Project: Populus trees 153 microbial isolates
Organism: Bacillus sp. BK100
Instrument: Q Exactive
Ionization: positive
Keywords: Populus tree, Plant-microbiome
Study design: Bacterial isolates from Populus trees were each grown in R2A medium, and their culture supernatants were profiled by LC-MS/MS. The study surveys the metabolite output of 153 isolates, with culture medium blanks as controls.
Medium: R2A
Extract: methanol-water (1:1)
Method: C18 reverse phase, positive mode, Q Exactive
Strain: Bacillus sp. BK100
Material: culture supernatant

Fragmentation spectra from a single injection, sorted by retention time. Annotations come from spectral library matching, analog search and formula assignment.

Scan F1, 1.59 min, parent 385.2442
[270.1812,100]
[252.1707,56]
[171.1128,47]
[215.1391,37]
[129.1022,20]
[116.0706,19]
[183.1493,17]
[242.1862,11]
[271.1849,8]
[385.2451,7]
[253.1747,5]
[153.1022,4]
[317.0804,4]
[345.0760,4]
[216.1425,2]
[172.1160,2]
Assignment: Ion C18H33N4O5+, likely [M+H]+ of C18H32N4O5; structure open. Likely class: Carboxylic acids and derivatives. Confidence 1.00.
Peak formulas, by exact mass: 116.0706 C5H10NO2+; 129.1022 C6H13N2O+; 153.1022 C8H13N2O+; 171.1128 C8H15N2O2+; 183.1493 C10H19N2O+; 215.1391 C10H19N2O3+; 242.1862 C12H24N3O2+; 252.1707 C13H22N3O2+; 270.1812 C13H24N3O3+; 385.2451 precursor
Structure candidates for C18H32N4O5 [M+H]+, most likely first: CC(=O)NC(CCCCN)C(=O)NC(C(=O)N1CCCC1C(=O)O)C(C)C (in silico) (16%); other (84%)

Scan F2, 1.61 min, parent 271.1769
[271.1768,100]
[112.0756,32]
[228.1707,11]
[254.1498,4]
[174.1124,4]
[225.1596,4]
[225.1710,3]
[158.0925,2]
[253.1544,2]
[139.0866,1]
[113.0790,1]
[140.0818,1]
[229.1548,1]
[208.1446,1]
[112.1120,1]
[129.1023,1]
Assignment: Best ion formula, uncertain: C12H23N4O3+. Confidence 0.59.
Peak formulas, by exact mass: 112.0756 C6H10NO+; 158.0925 C6H12N3O2+; 174.1124 C8H16NO3+ (loss of C4H7N3); 225.1710 C11H21N4O+ (loss of CH2O2); 228.1707 C11H22N3O2+ (loss of HNCO); 254.1498 C12H20N3O3+ (loss of NH3); 271.1768 precursor

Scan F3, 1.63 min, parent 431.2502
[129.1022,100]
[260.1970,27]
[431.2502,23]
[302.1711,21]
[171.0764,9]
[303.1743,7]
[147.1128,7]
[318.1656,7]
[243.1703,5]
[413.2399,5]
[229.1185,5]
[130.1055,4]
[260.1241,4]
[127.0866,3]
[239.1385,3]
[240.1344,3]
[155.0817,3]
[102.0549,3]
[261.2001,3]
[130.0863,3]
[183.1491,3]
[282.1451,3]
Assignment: Ion C19H35N4O7+, likely [M+H]+ of C19H34N4O7; structure open. Confidence 0.99.
Peak formulas, by exact mass: 129.1022 C6H13N2O+; 147.1128 C6H15N2O2+; 171.0764 C7H11N2O3+; 229.1185 C10H17N2O4+; 243.1703 C12H23N2O3+; 260.1970 C12H26N3O3+; 302.1711 C13H24N3O5+; 318.1656 C13H24N3O6+; 413.2399 C19H33N4O6+ (loss of H2O); 431.2502 precursor

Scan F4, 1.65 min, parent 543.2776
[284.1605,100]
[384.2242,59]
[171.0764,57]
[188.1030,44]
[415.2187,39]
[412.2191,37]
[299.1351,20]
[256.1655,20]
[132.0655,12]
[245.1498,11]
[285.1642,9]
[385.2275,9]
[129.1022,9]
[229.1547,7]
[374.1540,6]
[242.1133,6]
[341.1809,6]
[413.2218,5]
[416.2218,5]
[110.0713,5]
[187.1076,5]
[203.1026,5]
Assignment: Ion C23H39N6O9+, likely [M+H]+ of C23H38N6O9; structure open. Confidence 0.98.
Peak formulas, by exact mass: 110.0713 C5H8N3+; 129.1022 C6H13N2O+; 132.0655 C5H10NO3+; 171.0764 C7H11N2O3+; 187.1076 C8H15N2O3+; 188.1030 C7H14N3O3+; 203.1026 C8H15N2O4+; 229.1547 C11H21N2O3+; 242.1133 C10H16N3O4+; 245.1498 C11H21N2O4+; 256.1655 C12H22N3O3+; 284.1605 C13H22N3O4+; 412.2191 C18H30N5O6+; 415.2187 C18H31N4O7+

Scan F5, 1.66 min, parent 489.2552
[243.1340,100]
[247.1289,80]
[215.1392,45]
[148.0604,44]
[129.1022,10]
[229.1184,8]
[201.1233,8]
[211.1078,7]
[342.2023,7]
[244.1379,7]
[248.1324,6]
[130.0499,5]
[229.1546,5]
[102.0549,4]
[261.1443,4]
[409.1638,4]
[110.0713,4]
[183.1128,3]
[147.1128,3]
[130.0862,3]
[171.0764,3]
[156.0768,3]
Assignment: Ion C21H37N4O9+, likely [M+H]+ of C21H36N4O9; structure open. Likely class: Polypeptides. Confidence 0.98.
Peak formulas, by exact mass: 102.0549 C4H8NO2+; 129.1022 C6H13N2O+; 130.0499 C5H8NO3+; 148.0604 C5H10NO4+; 201.1233 C9H17N2O3+; 211.1078 C10H15N2O3+; 215.1392 C10H19N2O3+; 229.1184 C10H17N2O4+; 229.1546 C11H21N2O3+; 243.1340 C11H19N2O4+; 247.1289 C10H19N2O5+; 342.2023 C16H28N3O5+

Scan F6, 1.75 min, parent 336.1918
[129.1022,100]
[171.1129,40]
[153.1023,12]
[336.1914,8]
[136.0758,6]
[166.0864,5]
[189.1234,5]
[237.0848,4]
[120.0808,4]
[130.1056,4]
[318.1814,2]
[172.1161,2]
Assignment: Ion C17H26N3O4+, likely [M+H]+ of C17H25N3O4; structure open. Likely class: Carboxylic acids and derivatives. Confidence 1.00.
Peak formulas, by exact mass: 129.1022 C6H13N2O+; 136.0758 C8H10NO+; 153.1023 C8H13N2O+; 166.0864 C9H12NO2+; 171.1129 C8H15N2O2+; 189.1234 C8H17N2O3+; 336.1914 precursor
Structure candidates for C17H25N3O4 [M+H]+, most likely first: CC(=O)NC(CCCCN)C(=O)NC(Cc1ccccc1)C(=O)O (in silico) (22%); other (78%)

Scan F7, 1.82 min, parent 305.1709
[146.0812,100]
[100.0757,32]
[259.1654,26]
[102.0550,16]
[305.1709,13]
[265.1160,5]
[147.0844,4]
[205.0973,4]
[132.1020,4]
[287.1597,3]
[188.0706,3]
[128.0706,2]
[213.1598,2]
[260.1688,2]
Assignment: Ion C13H25N2O6+, likely [M+H]+ of C13H24N2O6; structure open. Likely class: Carboxylic acids and derivatives. Confidence 1.00.
Peak formulas, by exact mass: 100.0757 C5H10NO+; 102.0550 C4H8NO2+; 146.0812 C6H12NO3+; 259.1654 C12H23N2O4+ (loss of CH2O2); 305.1709 precursor

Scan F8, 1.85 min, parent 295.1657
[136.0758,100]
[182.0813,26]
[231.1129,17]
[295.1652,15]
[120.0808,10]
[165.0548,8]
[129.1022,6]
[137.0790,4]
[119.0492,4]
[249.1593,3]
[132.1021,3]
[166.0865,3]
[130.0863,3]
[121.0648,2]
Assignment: C15H22N2O4, [M+H]+: H-Tyr-Leu-OH or an isomer (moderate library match). CC(C)CC(NC(=O)C(N)Cc1ccc(O)cc1)C(=O)O Ambiguous: H-Tyr-Ile-OH (CCC(C)C(NC(=O)C(N)Cc1ccc(O)cc1)C(=O)O) fits too. Compound class: Organic acids and derivatives / Carboxylic acids and derivatives.
Peak formulas, by exact mass: 119.0492 C8H7O+; 120.0808 C8H10N+; 121.0648 C8H9O+; 129.1022 C6H13N2O+; 130.0863 C6H12NO2+; 132.1021 C6H14NO2+; 136.0758 C8H10NO+; 166.0865 C9H12NO2+; 249.1593 C14H21N2O2+ (loss of CH2O2); 295.1652 precursor

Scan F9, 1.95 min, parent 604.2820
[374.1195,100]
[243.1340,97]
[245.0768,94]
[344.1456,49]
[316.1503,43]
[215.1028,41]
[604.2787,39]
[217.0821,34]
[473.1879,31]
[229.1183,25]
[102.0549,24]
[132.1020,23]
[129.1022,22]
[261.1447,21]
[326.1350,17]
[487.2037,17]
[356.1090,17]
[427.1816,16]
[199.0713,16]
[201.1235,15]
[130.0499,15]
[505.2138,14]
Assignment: Ion C25H42N5O12+, likely [M+H]+ of C25H41N5O12; structure open. Likely class: Carboxylic acids and derivatives. Confidence 0.99.
Peak formulas, by exact mass: 102.0549 C4H8NO2+; 129.1022 C6H13N2O+; 130.0499 C5H8NO3+; 132.1020 C6H14NO2+; 199.0713 C8H11N2O4+; 201.1235 C9H17N2O3+; 215.1028 C9H15N2O4+; 217.0821 C8H13N2O5+; 229.1183 C10H17N2O4+; 243.1340 C11H19N2O4+; 245.0768 C9H13N2O6+; 261.1447 C11H21N2O5+; 316.1503 C13H22N3O6+; 326.1350 C14H20N3O6+; 344.1456 C14H22N3O7+; 356.1090 C14H18N3O8+; 374.1195 C14H20N3O9+; 473.1879 C19H29N4O10+; 487.2037 C20H31N4O10+; 505.2138 C20H33N4O11+ (loss of C5H9NO); 604.2787 precursor

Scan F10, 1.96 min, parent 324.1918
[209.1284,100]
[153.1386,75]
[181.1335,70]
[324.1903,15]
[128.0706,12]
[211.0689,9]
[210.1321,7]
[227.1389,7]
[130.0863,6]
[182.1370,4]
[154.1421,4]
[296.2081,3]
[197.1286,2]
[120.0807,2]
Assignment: Ion C16H26N3O4+, likely [M+H]+ of C16H25N3O4; structure open. Likely class: Carboxylic acids and derivatives. Confidence 0.98.
Peak formulas, by exact mass: 128.0706 C6H10NO2+; 130.0863 C6H12NO2+; 153.1386 C9H17N2+; 181.1335 C10H17N2O+; 209.1284 C11H17N2O2+; 227.1389 C11H19N2O3+ (loss of C5H7NO); 324.1903 precursor

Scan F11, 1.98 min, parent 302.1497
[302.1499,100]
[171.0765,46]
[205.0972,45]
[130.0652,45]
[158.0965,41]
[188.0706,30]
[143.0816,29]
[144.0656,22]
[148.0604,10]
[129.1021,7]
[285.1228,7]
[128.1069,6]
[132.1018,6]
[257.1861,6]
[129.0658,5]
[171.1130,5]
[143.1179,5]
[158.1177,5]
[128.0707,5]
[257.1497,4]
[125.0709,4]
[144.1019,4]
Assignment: Ion C16H20N3O3+, likely [M+H]+ of C16H19N3O3; structure open. Confidence 0.97.
Peak formulas, by exact mass: 125.0709 C6H9N2O+; 128.0707 C6H10NO2+; 128.1069 C7H14NO+; 129.0658 C5H9N2O2+; 129.1021 C6H13N2O+; 130.0652 C9H8N+; 132.1018 C6H14NO2+; 143.0816 C6H11N2O2+; 143.1179 C7H15N2O+; 144.0656 C6H10NO3+; 144.1019 C7H14NO2+; 158.0965 C11H12N+; 158.1177 C8H16NO2+; 171.0765 C7H11N2O3+; 171.1130 C8H15N2O2+; 188.0706 C11H10NO2+; 205.0972 C11H13N2O2+ (loss of C5H7NO); 285.1228 C16H17N2O3+ (loss of NH3); 302.1499 precursor
Structure candidates for C16H19N3O3 [M+H]+, most likely first: prolyltryptophan, O=C(O)C(Cc1c[nH]c2ccccc12)NC(=O)C1CCCN1 (11%); other (89%)

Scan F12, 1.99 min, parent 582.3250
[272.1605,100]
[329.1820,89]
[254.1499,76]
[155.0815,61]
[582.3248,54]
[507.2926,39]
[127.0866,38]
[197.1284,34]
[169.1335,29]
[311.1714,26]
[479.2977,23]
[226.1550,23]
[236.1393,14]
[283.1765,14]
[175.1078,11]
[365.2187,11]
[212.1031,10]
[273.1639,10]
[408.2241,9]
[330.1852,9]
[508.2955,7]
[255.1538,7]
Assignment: Ion C26H44N7O8+, likely [M+H]+ of C26H43N7O8; structure open. Likely class: Polypeptides. Confidence 0.92.
Peak formulas, by exact mass: 127.0866 C6H11N2O+; 155.0815 C7H11N2O2+; 169.1335 C9H17N2O+; 175.1078 C7H15N2O3+; 197.1284 C10H17N2O2+; 212.1031 C9H14N3O3+; 226.1550 C11H20N3O2+; 236.1393 C12H18N3O2+; 254.1499 C12H20N3O3+; 272.1605 C12H22N3O4+; 329.1820 C14H25N4O5+; 408.2241 C19H30N5O5+; 479.2977 C23H39N6O5+; 507.2926 C24H39N6O6+ (loss of C2H5NO2); 582.3248 precursor
